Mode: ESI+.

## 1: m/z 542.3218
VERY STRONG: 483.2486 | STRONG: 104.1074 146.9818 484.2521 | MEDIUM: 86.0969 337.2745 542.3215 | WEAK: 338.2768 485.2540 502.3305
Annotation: Ion C26H50NNaO7P+, likely [M+Na]+ of C26H50NO7P; structure open. Likely class: Glycerophospholipids. Estimated probability 0.99. tR 413 s.
Peaks:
  542.3215 = C26H50NNaO7P+ precursor
  483.2486 = C23H41NaO7P+
  337.2745 = C21H37O3+
  146.9818 = C2H5NaO4P+
  104.1074 = C5H14NO+
  86.0969 = C5H12N+

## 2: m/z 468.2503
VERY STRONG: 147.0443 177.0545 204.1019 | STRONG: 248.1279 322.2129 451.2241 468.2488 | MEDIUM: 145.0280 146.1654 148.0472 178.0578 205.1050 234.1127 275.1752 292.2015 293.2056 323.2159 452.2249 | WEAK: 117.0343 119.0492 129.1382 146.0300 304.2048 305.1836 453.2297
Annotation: Ion formula C26H34N3O5+; adduct and structure open. Estimated probability 1.00. tR 247 s.
Peaks:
  468.2488 = C26H34N3O5+ precursor
  451.2241 = C26H31N2O5+
  322.2129 = C17H28N3O3+
  292.2015 = C16H26N3O2+
  275.1752 = C16H23N2O2+
  248.1279 = C14H18NO3+
  234.1127 = C13H16NO3+
  204.1019 = C12H14NO2+
  177.0545 = C10H9O3+
  147.0443 = C9H7O2+
  146.1654 = C7H20N3+
  145.0280 = C9H5O2+

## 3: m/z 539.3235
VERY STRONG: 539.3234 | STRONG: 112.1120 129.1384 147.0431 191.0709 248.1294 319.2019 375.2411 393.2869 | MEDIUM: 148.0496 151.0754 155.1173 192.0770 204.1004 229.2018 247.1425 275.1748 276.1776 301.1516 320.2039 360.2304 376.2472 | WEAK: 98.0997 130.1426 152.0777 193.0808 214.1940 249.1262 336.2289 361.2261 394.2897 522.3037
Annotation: Ion C30H43N4O5+, likely [M+H]+ of C30H42N4O5; structure open. Estimated probability 0.99. tR 223 s.
Peaks:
  539.3234 = C30H43N4O5+ precursor
  393.2869 = C21H37N4O3+
  336.2289 = C18H30N3O3+
  319.2019 = C18H27N2O3+
  301.1516 = C12H21N4O5+
  248.1294 = C14H18NO3+
  229.2018 = C11H25N4O+
  191.0709 = C11H11O3+
  155.1173 = C8H15N2O+
  151.0754 = C9H11O2+
  147.0431 = C7H5N3O+•
  129.1384 = C7H17N2+
  112.1120 = C7H14N+
Structure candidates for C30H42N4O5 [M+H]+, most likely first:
  COc1ccc(C=CC(=O)N2CCCCNCCCNC(c3ccc(O)cc3)CC(=O)NCCC2)cc1OC (in silico), p=13%
  other, p=87%

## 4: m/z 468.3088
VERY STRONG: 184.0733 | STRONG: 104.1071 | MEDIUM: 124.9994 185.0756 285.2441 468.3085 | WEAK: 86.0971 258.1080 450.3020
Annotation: Level 3: LPC 14:0 | C22H46NO7P | [M+H]+. tR 389 s.
Peaks:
  468.3085 = C22H47NO7P+ precursor
  285.2441 = C17H33O3+
  184.0733 = C5H15NO4P+
  124.9994 = C2H6O4P+
  104.1071 = C5H14NO+
  86.0971 = C5H12N+

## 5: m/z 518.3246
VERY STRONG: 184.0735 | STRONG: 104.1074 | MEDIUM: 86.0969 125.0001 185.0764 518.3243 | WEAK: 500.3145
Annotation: Lipid: LPC 18:3 (C26H48NO7P, [M+H]+). tR 395 s.
Peaks:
  518.3243 = C26H49NO7P+ precursor
  184.0735 = C5H15NO4P+
  125.0001 = C2H6O4P+
  104.1074 = C5H14NO+
  86.0969 = C5H12N+

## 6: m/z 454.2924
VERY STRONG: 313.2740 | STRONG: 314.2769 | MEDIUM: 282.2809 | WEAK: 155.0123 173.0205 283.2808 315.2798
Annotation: Fragments are those of a lysophosphatidylethanolamine. Mass fits LPE 16:0, C21H44NO7P, as [M+H]+. tR 421 s.
Peaks:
  313.2740 = C19H37O3+
  282.2809 = C18H36NO+

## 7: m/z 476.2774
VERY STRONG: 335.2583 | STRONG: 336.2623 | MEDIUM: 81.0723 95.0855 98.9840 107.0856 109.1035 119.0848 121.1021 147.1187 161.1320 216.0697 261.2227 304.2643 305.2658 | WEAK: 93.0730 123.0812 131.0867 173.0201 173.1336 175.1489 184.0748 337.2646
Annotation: Level 3: LPE 18:3 | C23H42NO7P | [M+H]+. tR 393 s.
Peaks:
  335.2583 = C21H35O3+
  304.2643 = C20H34NO+
  261.2227 = C18H29O+
  173.1336 = C13H17+
  161.1320 = C12H17+
  131.0867 = C10H11+
  123.0812 = C8H11O+
  121.1021 = C9H13+
  119.0848 = C9H11+
  107.0856 = C8H11+
  98.9840 = H4O4P+
  95.0855 = C7H11+

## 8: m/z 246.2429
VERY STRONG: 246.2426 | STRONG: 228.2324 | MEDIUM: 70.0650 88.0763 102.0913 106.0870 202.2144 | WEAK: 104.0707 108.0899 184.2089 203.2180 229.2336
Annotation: Ion formula C14H32NO2+; adduct and structure open. Estimated probability 1.00. tR 312 s.
Peaks:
  246.2426 = C14H32NO2+ precursor
  228.2324 = C14H30NO+

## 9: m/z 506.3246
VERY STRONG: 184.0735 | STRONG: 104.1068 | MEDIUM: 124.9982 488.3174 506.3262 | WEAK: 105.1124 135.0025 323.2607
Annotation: lysophosphatidylcholine; LPC 17:2; C25H48NO7P; [M+H]+. tR 397 s.
Peaks:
  506.3262 = C25H49NO7P+ precursor
  184.0735 = C5H15NO4P+
  104.1068 = C5H14NO+

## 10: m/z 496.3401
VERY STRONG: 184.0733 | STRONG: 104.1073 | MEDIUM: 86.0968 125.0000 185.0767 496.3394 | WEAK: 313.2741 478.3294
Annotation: Lipid: LPC 16:0 (C24H50NO7P, [M+H]+). tR 424 s.
Peaks:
  496.3394 = C24H51NO7P+ precursor
  478.3294 = C24H49NO6P+
  313.2741 = C19H37O3+
  184.0733 = C5H15NO4P+
  125.0000 = C2H6O4P+
  104.1073 = C5H14NO+
  86.0968 = C5H12N+

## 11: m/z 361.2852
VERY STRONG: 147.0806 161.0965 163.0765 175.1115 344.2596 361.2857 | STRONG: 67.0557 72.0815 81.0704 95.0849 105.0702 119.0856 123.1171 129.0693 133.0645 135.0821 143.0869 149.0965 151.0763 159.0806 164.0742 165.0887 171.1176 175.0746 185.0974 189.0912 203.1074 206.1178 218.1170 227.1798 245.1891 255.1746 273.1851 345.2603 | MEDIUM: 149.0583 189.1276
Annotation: Ion formula C22H37N2O2+; adduct and structure open. Estimated probability 0.96. tR 331 s.
Peaks:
  361.2857 = C22H37N2O2+ precursor
  344.2596 = C22H34NO2+
  273.1851 = C18H25O2+
  227.1798 = C17H23+
  206.1178 = C12H16NO2+
  203.1074 = C13H15O2+
  189.1276 = C13H17O+
  189.0912 = C12H13O2+
  185.0974 = C13H13O+
  175.1115 = C12H15O+
  171.1176 = C13H15+
  163.0765 = C10H11O2+
  161.0965 = C11H13O+
  159.0806 = C11H11O+
  151.0763 = C9H11O2+
  149.0965 = C10H13O+
  147.0806 = C10H11O+
  133.0645 = C9H9O+
  129.0693 = C10H9+
  123.1171 = C9H15+
  119.0856 = C9H11+
  105.0702 = C8H9+
  95.0849 = C7H11+
  81.0704 = C6H9+
  72.0815 = C4H10N+

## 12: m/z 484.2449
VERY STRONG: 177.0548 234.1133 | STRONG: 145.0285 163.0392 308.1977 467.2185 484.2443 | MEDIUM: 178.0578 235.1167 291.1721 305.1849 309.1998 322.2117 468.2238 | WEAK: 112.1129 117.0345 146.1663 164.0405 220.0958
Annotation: Ion formula C26H34N3O6+; adduct and structure open. Estimated probability 1.00. tR 236 s.
Peaks:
  484.2443 = C26H34N3O6+ precursor
  467.2185 = C26H31N2O6+
  308.1977 = C16H26N3O3+
  291.1721 = C16H23N2O3+
  234.1133 = C13H16NO3+
  177.0548 = C10H9O3+
  163.0392 = C9H7O3+
  145.0285 = C9H5O2+
  117.0345 = C8H5O+
  112.1129 = C7H14N+

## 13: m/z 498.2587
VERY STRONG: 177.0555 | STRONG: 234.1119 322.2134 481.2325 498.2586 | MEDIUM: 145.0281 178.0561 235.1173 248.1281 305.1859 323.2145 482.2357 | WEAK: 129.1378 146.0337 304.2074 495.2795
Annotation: Ion formula C27H36N3O6+; adduct and structure open. Estimated probability 1.00. tR 245 s.
Peaks:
  498.2586 = C27H36N3O6+ precursor
  481.2325 = C27H33N2O6+
  322.2134 = C17H28N3O3+
  305.1859 = C17H25N2O3+
  248.1281 = C14H18NO3+
  177.0555 = C10H9O3+
  145.0281 = C9H5O2+

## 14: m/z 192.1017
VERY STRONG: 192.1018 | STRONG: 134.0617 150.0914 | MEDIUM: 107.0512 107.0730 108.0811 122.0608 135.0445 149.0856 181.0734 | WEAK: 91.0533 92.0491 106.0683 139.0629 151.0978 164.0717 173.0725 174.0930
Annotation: Ion formula C11H14NO2+; adduct and structure open. Estimated probability 1.00. tR 202 s.
Peaks:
  192.1018 = C11H14NO2+ precursor
  164.0717 = C9H10NO2+
  150.0914 = C9H12NO+
  135.0445 = C8H7O2+
  122.0608 = C7H8NO+
  108.0811 = C7H10N+
  107.0730 = C7H9N+•
  92.0491 = C6H6N+

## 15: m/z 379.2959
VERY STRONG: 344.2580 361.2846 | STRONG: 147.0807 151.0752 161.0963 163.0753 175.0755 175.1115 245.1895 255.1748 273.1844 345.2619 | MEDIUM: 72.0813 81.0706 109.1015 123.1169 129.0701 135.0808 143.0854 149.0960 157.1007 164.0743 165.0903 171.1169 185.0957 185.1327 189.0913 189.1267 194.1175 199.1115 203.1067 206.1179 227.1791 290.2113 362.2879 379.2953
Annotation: Tentative composition C22H39N2O3+. Estimated probability 0.54. tR 328 s.
Peaks:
  379.2953 = C22H39N2O3+ precursor
  361.2846 = C22H37N2O2+
  344.2580 = C22H34NO2+
  290.2113 = C18H28NO2+
  206.1179 = C12H16NO2+
  203.1067 = C13H15O2+
  199.1115 = C14H15O+
  194.1175 = C11H16NO2+
  189.0913 = C12H13O2+
  185.1327 = C14H17+
  185.0957 = C13H13O+
  175.1115 = C12H15O+
  175.0755 = C11H11O2+
  171.1169 = C13H15+
  163.0753 = C10H11O2+
  161.0963 = C11H13O+
  157.1007 = C12H13+
  151.0752 = C9H11O2+
  149.0960 = C10H13O+
  147.0807 = C10H11O+
  143.0854 = C11H11+
  135.0808 = C9H11O+
  129.0701 = C10H9+
  123.1169 = C9H15+
  109.1015 = C8H13+
  81.0706 = C6H9+
  72.0813 = C4H10N+

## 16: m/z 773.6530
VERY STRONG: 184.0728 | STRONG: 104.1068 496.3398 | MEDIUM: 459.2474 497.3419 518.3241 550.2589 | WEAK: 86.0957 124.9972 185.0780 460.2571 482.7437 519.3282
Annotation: sphingomyelin; SM 39:1;O2; C44H89N2O6P; [M+H]+. Only the total of carbons and double bonds is known. tR 424 s.
Peaks:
  184.0728 = C5H15NO4P+
  104.1068 = C5H14NO+

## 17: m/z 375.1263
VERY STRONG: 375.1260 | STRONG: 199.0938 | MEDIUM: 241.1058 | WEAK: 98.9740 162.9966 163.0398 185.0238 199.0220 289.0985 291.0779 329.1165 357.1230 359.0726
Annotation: Ion C14H24NaO10+, likely [M+Na]+ of C14H24O10; structure open. Estimated probability 0.95. tR 205 s.
Peaks:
  375.1260 = C14H24NaO10+ precursor
  241.1058 = C10H18NaO5+
  199.0938 = C8H16NaO4+
  199.0220 = C6H8NaO6+
  163.0398 = C9H7O3+

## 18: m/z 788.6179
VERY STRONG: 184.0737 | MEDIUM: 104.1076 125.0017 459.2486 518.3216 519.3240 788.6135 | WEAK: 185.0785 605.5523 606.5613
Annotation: [M+H]+ of PC 36:1, C44H86NO8P (rule-based lipid annotation). tR 423 s.
Peaks:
  788.6135 = C44H87NO8P+ precursor
  184.0737 = C5H15NO4P+
  104.1076 = C5H14NO+

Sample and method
Source given for the study: food metagenome
Acquired on: maXis
Preparation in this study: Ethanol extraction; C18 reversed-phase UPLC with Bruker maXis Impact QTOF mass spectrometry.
Material: food
Method: C18 RP-UPLC, Bruker maXis Impact QTOF
Extract: ethanol
Dataset: ONR - Human Diet - QTOF
Tags: food
Repository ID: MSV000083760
